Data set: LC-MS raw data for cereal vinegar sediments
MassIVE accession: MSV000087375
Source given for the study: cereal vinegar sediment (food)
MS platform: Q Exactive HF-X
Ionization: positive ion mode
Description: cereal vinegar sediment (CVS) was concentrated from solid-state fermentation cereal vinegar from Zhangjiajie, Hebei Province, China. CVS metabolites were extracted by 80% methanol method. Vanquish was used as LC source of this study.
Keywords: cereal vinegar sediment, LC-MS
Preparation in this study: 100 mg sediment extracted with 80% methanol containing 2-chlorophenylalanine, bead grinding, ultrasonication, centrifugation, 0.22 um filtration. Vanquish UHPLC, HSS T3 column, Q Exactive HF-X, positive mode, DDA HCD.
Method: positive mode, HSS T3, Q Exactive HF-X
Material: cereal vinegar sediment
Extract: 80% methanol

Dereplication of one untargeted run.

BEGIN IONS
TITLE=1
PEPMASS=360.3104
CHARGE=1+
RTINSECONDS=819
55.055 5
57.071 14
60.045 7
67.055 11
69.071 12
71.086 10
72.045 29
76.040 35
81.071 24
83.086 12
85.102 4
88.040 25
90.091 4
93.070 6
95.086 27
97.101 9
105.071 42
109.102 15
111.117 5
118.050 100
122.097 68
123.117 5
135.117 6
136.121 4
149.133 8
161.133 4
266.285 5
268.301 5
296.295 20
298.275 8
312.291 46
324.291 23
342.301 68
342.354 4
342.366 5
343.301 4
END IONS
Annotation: Ion C20H42NO4+, likely [M+H]+ of C20H41NO4; structure open. Likely class: Carboxylic acids and derivatives.
Assigned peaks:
  m/z 55.055 C4H7+
  m/z 57.071 C4H9+
  m/z 60.045 C2H6NO+
  m/z 67.055 C5H7+
  m/z 69.071 C5H9+
  m/z 71.086 C5H11+
  m/z 72.045 C3H6NO+
  m/z 76.040 C2H6NO2+
  m/z 81.071 C6H9+
  m/z 83.086 C6H11+
  m/z 85.102 C6H13+
  m/z 88.040 C3H6NO2+
  m/z 93.070 C7H9+
  m/z 95.086 C7H11+
  m/z 97.101 C7H13+
  m/z 105.071 C8H9+
  m/z 109.102 C8H13+
  m/z 111.117 C8H15+
  m/z 118.050 C4H8NO3+
  m/z 122.097 C8H12N+
  m/z 123.117 C9H15+
  m/z 135.117 C10H15+
  m/z 149.133 C11H17+
  m/z 161.133 C12H17+
  m/z 266.285 C18H36N+ (C2H6O4 lost)
  m/z 268.301 C18H38N+ (C2H4O4 lost)
  m/z 296.295 C19H38NO+ (CH2O2 + H2O lost)
  m/z 298.275 C18H36NO2+ (C2H6O2 lost)
  m/z 312.291 C19H38NO2+ (CH4O2 lost)
  m/z 324.291 C20H38NO2+ (2 H2O lost)
  m/z 342.301 C20H40NO3+ (H2O lost)
Chance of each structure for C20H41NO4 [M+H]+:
  CCCCCCCCCCCCCCCC(O)C(CO)NCC(=O)O (in silico) (0.17)
  none of these (0.83)

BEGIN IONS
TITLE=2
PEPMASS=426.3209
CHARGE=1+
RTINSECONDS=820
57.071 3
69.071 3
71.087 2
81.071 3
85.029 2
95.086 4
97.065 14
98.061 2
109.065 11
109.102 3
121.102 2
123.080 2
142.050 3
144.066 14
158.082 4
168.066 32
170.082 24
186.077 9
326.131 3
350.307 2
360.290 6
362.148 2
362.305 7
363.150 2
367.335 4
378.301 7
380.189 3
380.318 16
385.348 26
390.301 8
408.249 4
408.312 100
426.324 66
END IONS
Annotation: The ion is C24H44NO5+.
Assigned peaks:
  m/z 95.086 C7H11+
  m/z 97.065 C6H9O+
  m/z 109.065 C7H9O+
  m/z 144.066 C6H10NO3+
  m/z 168.066 C8H10NO3+
  m/z 170.082 C8H12NO3+
  m/z 186.077 C8H12NO4+
  m/z 360.290 C23H38NO2+ (CH6O3 lost)
  m/z 378.301 C23H40NO3+ (CH4O2 lost)
  m/z 380.318 C23H42NO3+ (CH2O2 lost)
  m/z 390.301 C24H40NO3+ (2 H2O lost)
  m/z 408.312 C24H42NO4+ (H2O lost)
  m/z 426.324 precursor

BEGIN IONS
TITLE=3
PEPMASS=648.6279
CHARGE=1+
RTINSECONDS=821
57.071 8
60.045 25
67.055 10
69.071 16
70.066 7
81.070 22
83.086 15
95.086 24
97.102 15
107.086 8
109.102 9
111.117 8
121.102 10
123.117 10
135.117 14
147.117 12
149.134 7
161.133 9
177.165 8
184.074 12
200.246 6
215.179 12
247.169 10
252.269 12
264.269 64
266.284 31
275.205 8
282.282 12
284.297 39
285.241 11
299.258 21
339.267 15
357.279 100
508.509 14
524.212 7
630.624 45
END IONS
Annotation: Level 3: Cer 18:1;O2/24:1 | C42H81NO3 | [M+H]+.
Assigned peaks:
  m/z 57.071 C4H9+
  m/z 60.045 C2H6NO+
  m/z 67.055 C5H7+
  m/z 69.071 C5H9+
  m/z 70.066 C4H8N+
  m/z 81.070 C6H9+
  m/z 83.086 C6H11+
  m/z 95.086 C7H11+
  m/z 97.102 C7H13+
  m/z 107.086 C8H11+
  m/z 109.102 C8H13+
  m/z 111.117 C8H15+
  m/z 121.102 C9H13+
  m/z 123.117 C9H15+
  m/z 135.117 C10H15+
  m/z 147.117 C11H15+
  m/z 149.134 C11H17+
  m/z 161.133 C12H17+
  m/z 177.165 C13H21+
  m/z 252.269 C17H34N+
  m/z 264.269 C18H34N+
  m/z 266.284 C18H36N+
  m/z 284.297 C18H38NO+
  m/z 299.258 C18H35O3+
  m/z 508.509 C33H66NO2+

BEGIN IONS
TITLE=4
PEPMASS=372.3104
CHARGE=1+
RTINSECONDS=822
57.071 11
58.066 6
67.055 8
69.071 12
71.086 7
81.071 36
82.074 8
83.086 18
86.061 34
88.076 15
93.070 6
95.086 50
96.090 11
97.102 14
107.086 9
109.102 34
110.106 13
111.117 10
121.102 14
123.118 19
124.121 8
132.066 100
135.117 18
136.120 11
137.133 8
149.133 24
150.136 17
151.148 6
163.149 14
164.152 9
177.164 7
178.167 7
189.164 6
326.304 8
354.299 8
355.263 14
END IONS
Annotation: The ion is C21H42NO4+. Likely class: Carboxylic acids and derivatives.
Assigned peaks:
  m/z 57.071 C4H9+
  m/z 58.066 C3H8N+
  m/z 67.055 C5H7+
  m/z 69.071 C5H9+
  m/z 71.086 C5H11+
  m/z 81.071 C6H9+
  m/z 83.086 C6H11+
  m/z 86.061 C4H8NO+
  m/z 88.076 C4H10NO+
  m/z 93.070 C7H9+
  m/z 95.086 C7H11+
  m/z 97.102 C7H13+
  m/z 107.086 C8H11+
  m/z 109.102 C8H13+
  m/z 111.117 C8H15+
  m/z 121.102 C9H13+
  m/z 123.118 C9H15+
  m/z 132.066 C5H10NO3+
  m/z 135.117 C10H15+
  m/z 137.133 C10H17+
  m/z 149.133 C11H17+
  m/z 163.149 C12H19+
  m/z 177.164 C13H21+
  m/z 189.164 C14H21+

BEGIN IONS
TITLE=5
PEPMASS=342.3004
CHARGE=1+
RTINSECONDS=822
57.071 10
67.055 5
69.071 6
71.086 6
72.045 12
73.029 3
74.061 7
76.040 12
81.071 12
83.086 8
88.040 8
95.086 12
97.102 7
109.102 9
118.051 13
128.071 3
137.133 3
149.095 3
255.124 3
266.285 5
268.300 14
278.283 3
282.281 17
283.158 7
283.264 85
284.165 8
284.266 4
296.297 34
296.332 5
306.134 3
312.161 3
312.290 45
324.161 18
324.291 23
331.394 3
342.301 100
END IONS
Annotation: The ion is C20H40NO3+. Likely class: Carboxylic acids and derivatives.
Assigned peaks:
  m/z 57.071 C4H9+
  m/z 67.055 C5H7+
  m/z 69.071 C5H9+
  m/z 71.086 C5H11+
  m/z 72.045 C3H6NO+
  m/z 73.029 C3H5O2+
  m/z 74.061 C3H8NO+
  m/z 76.040 C2H6NO2+
  m/z 81.071 C6H9+
  m/z 83.086 C6H11+
  m/z 88.040 C3H6NO2+
  m/z 95.086 C7H11+
  m/z 97.102 C7H13+
  m/z 109.102 C8H13+
  m/z 118.051 C4H8NO3+
  m/z 266.285 C18H36N+ (C2H4O3 lost)
  m/z 268.300 C18H38N+ (C2H2O3 lost)
  m/z 282.281 C18H36NO+ (C2H4O2 lost)
  m/z 283.264 C18H35O2+ (C2H5NO lost)
  m/z 296.297 C19H38NO+ (CH2O2 lost)
  m/z 312.290 C19H38NO2+ (CH2O lost)
  m/z 324.291 C20H38NO2+ (H2O lost)
  m/z 342.301 precursor

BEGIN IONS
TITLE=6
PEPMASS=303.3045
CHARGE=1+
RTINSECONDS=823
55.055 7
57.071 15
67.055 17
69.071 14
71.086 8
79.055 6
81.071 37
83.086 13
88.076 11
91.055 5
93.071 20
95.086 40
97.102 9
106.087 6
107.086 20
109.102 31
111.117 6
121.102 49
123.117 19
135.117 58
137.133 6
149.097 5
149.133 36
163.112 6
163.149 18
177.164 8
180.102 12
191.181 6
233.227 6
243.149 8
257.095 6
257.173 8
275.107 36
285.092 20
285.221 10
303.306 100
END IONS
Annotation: The ion is C22H39+.
Assigned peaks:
  m/z 55.055 C4H7+
  m/z 57.071 C4H9+
  m/z 67.055 C5H7+
  m/z 69.071 C5H9+
  m/z 71.086 C5H11+
  m/z 79.055 C6H7+
  m/z 81.071 C6H9+
  m/z 83.086 C6H11+
  m/z 91.055 C7H7+
  m/z 93.071 C7H9+
  m/z 95.086 C7H11+
  m/z 97.102 C7H13+
  m/z 107.086 C8H11+
  m/z 109.102 C8H13+
  m/z 111.117 C8H15+
  m/z 121.102 C9H13+
  m/z 123.117 C9H15+
  m/z 135.117 C10H15+
  m/z 137.133 C10H17+
  m/z 149.133 C11H17+
  m/z 163.149 C12H19+
  m/z 177.164 C13H21+
  m/z 191.181 C14H23+
  m/z 233.227 C17H29+ (C5H10 lost)
  m/z 303.306 precursor
Chance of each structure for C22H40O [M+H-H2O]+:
  2-ethyl-3-[(2Z,5Z)-octadeca-2,5-dienyl]oxirane, CCCCCCCCCCCCC=CCC=CCC1OC1CC (0.05)
  CCC=CCC=CCC=CC(O)CCCCCCCCCCC (in silico) (0.03)
  2-dodecyl-3-[(2Z,5Z)-octa-2,5-dienyl]oxirane, CCC=CCC=CCC1OC1CCCCCCCCCCCC (0.03)
  none of these (0.89)

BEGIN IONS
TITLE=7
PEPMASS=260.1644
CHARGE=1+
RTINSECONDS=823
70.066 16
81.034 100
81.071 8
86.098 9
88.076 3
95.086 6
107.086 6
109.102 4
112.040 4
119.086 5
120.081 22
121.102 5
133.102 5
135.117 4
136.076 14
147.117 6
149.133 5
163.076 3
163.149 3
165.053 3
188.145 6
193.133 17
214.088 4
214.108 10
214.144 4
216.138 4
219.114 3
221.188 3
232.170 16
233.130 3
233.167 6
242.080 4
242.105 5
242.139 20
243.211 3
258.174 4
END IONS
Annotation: The ion is C16H22NO2+.
Assigned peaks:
  m/z 70.066 C4H8N+
  m/z 81.034 C5H5O+
  m/z 81.071 C6H9+
  m/z 86.098 C5H12N+
  m/z 95.086 C7H11+
  m/z 107.086 C8H11+
  m/z 109.102 C8H13+
  m/z 119.086 C9H11+
  m/z 120.081 C8H10N+
  m/z 121.102 C9H13+
  m/z 133.102 C10H13+
  m/z 135.117 C10H15+
  m/z 136.076 C8H10NO+
  m/z 147.117 C11H15+
  m/z 149.133 C11H17+
  m/z 188.145 C13H18N+ (C3H4O2 lost)
  m/z 216.138 C14H18NO+ (C2H4O lost)
  m/z 232.170 C15H22NO+ (CO lost)
Chance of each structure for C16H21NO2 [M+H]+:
  N-(furan-2-ylmethyl)adamantane-1-carboxamide, O=C(NCc1ccco1)C12CC3CC(CC(C3)C1)C2 (0.17)
  C=C1C2(C(=O)NCc3ccco3)CCC(C2)C1(C)C (0.04)
  none of these (0.79)

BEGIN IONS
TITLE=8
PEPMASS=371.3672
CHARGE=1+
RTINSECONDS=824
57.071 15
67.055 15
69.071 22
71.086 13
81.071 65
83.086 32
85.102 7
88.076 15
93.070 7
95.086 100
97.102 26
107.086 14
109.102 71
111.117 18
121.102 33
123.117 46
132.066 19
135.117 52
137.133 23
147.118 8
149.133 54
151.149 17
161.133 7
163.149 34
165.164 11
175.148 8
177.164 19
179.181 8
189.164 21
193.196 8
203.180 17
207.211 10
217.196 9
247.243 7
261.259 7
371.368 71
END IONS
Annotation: The ion is C27H47+.
Assigned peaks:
  m/z 57.071 C4H9+
  m/z 67.055 C5H7+
  m/z 69.071 C5H9+
  m/z 71.086 C5H11+
  m/z 81.071 C6H9+
  m/z 83.086 C6H11+
  m/z 85.102 C6H13+
  m/z 93.070 C7H9+
  m/z 95.086 C7H11+
  m/z 97.102 C7H13+
  m/z 107.086 C8H11+
  m/z 109.102 C8H13+
  m/z 111.117 C8H15+
  m/z 121.102 C9H13+
  m/z 123.117 C9H15+
  m/z 135.117 C10H15+
  m/z 137.133 C10H17+
  m/z 147.118 C11H15+
  m/z 149.133 C11H17+
  m/z 151.149 C11H19+
  m/z 161.133 C12H17+
  m/z 163.149 C12H19+
  m/z 165.164 C12H21+
  m/z 175.148 C13H19+
  m/z 177.164 C13H21+
  m/z 179.181 C13H23+
  m/z 189.164 C14H21+
  m/z 193.196 C14H25+
  m/z 203.180 C15H23+
  m/z 207.211 C15H27+
  m/z 217.196 C16H25+
  m/z 247.243 C18H31+
  m/z 261.259 C19H33+
  m/z 371.368 precursor

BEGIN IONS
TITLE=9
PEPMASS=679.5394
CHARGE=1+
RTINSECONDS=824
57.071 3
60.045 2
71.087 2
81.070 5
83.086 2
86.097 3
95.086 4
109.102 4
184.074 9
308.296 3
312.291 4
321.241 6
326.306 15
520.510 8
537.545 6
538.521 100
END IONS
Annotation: The ion is C36H76N2O7P+. Likely class: Organic phosphoric acids and derivatives.
Assigned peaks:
  m/z 81.070 C6H9+
  m/z 95.086 C7H11+
  m/z 184.074 C5H15NO4P+
  m/z 326.306 C20H40NO2+
  m/z 520.510 C34H66NO2+
  m/z 538.521 C34H68NO3+

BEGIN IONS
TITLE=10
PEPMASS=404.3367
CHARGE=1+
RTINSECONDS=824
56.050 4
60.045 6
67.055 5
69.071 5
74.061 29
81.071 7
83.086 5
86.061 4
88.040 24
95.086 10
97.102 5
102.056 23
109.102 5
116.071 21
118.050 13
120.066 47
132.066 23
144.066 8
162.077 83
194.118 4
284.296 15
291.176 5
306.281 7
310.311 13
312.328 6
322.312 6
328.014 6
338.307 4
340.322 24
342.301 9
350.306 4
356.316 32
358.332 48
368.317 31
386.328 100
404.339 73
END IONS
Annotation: Ion C22H46NO5+, likely [M+H]+ of C22H45NO5; structure open.
Assigned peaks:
  m/z 56.050 C3H6N+
  m/z 60.045 C2H6NO+
  m/z 67.055 C5H7+
  m/z 69.071 C5H9+
  m/z 74.061 C3H8NO+
  m/z 81.071 C6H9+
  m/z 83.086 C6H11+
  m/z 86.061 C4H8NO+
  m/z 88.040 C3H6NO2+
  m/z 95.086 C7H11+
  m/z 97.102 C7H13+
  m/z 102.056 C4H8NO2+
  m/z 109.102 C8H13+
  m/z 116.071 C5H10NO2+
  m/z 118.050 C4H8NO3+
  m/z 120.066 C4H10NO3+
  m/z 132.066 C5H10NO3+
  m/z 144.066 C6H10NO3+
  m/z 162.077 C6H12NO4+
  m/z 284.296 C18H38NO+
  m/z 306.281 C20H36NO+ (C2H10O4 lost)
  m/z 312.328 C20H42NO+ (C2H4O4 lost)
  m/z 322.312 C21H40NO+ (CH6O4 lost)
  m/z 338.307 C21H40NO2+ (CH6O3 lost)
  m/z 340.322 C21H42NO2+ (CH2O2 + H2O lost)
  m/z 342.301 C20H40NO3+ (C2H6O2 lost)
  m/z 356.316 C21H42NO3+ (CH4O2 lost)
  m/z 358.332 C21H44NO3+ (CH2O2 lost)
  m/z 368.317 C22H42NO3+ (2 H2O lost)
  m/z 386.328 C22H44NO4+ (H2O lost)
  m/z 404.339 precursor

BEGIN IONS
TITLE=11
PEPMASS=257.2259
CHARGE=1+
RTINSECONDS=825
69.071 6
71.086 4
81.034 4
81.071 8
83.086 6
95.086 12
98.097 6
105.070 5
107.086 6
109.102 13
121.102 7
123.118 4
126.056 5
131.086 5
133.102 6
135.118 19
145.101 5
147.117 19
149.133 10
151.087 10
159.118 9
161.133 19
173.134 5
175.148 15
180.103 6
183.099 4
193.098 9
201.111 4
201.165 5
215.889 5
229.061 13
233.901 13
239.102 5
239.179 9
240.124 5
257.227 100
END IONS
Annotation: The ion is C19H29+.
Assigned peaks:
  m/z 69.071 C5H9+
  m/z 71.086 C5H11+
  m/z 81.071 C6H9+
  m/z 83.086 C6H11+
  m/z 95.086 C7H11+
  m/z 105.070 C8H9+
  m/z 107.086 C8H11+
  m/z 109.102 C8H13+
  m/z 121.102 C9H13+
  m/z 123.118 C9H15+
  m/z 131.086 C10H11+
  m/z 133.102 C10H13+
  m/z 135.118 C10H15+
  m/z 145.101 C11H13+
  m/z 147.117 C11H15+
  m/z 149.133 C11H17+
  m/z 159.118 C12H15+ (C7H14 lost)
  m/z 161.133 C12H17+ (C7H12 lost)
  m/z 173.134 C13H17+ (C6H12 lost)
  m/z 175.148 C13H19+ (C6H10 lost)
  m/z 201.165 C15H21+ (C4H8 lost)
  m/z 257.227 precursor
Chance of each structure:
  Androstane-3,17-diol, CC12CCC3C(CCC4CC(O)CCC43C)C1CCC2O as [M+H-2H2O]+ (0.45)
  CC12CCCC1C1CC=C3CC(O)CCC3(C)C1CC2 as [M+H-H2O]+ (0.07)
  CC12CCCC=C1CCC1C2CCC2(C)C(O)CCC12 as [M+H-H2O]+ (0.05)
  none of these (0.43)

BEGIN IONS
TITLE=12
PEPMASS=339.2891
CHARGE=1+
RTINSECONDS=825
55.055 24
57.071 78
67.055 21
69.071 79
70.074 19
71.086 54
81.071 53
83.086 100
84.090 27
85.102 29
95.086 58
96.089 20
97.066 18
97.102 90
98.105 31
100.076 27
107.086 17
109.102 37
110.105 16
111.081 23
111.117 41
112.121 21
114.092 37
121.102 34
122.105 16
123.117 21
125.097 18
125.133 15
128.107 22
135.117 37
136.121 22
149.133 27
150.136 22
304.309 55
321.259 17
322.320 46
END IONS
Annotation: Lipid MG 18:1 (C21H40O4, [M+H-H2O]+); chains and positions are not fixed.
Assigned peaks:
  m/z 55.055 C4H7+
  m/z 57.071 C4H9+
  m/z 67.055 C5H7+
  m/z 69.071 C5H9+
  m/z 71.086 C5H11+
  m/z 81.071 C6H9+
  m/z 83.086 C6H11+
  m/z 85.102 C6H13+
  m/z 95.086 C7H11+
  m/z 97.066 C6H9O+
  m/z 97.102 C7H13+
  m/z 107.086 C8H11+
  m/z 109.102 C8H13+
  m/z 111.081 C7H11O+
  m/z 111.117 C8H15+
  m/z 121.102 C9H13+
  m/z 123.117 C9H15+
  m/z 125.097 C8H13O+
  m/z 125.133 C9H17+
  m/z 135.117 C10H15+
  m/z 149.133 C11H17+
